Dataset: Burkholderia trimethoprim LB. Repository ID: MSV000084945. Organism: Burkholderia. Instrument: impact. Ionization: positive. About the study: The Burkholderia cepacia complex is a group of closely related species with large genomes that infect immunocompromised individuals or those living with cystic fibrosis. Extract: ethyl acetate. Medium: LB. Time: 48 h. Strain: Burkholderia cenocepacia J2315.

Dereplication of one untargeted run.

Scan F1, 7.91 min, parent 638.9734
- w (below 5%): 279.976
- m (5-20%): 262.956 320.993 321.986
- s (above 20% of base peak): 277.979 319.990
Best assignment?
No confident match or formula.

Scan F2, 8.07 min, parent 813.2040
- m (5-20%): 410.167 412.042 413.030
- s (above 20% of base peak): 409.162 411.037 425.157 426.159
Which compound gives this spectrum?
No confident match or formula.

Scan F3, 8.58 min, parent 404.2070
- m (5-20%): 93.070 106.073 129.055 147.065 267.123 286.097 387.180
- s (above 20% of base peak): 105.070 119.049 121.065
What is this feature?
C22H30NO6+; most likely C22H26O6 as [M+NH4]+. No structure assigned. Estimated probability 0.93.
Chance of each structure for C22H26O6 [M+NH4]+: Cc1ccc(C2OC3COC(c4ccc(C)cc4)OC3C(C(O)CO)O2)cc1 0.46; Cc1ccc(C2OCC(C(O)C(O)C3COC(c4ccc(C)cc4)O3)O2)cc1 0.09; Cc1ccccc1C1OC2COC(c3ccccc3C)OC2C(C(O)CO)O1 0.04; Cc1ccc(C2OCC(C3OC(c4ccc(C)cc4)OC3C(O)CO)O2)cc1 0.03; something else 0.38
Peaks: 387.180 C22H27O6+ (loss of NH3); 267.123 C14H19O5+; 147.065 C6H11O4+; 129.055 C6H9O3+; 121.065 C8H9O+; 119.049 C8H7O+; 105.070 C8H9+; 93.070 C7H9+
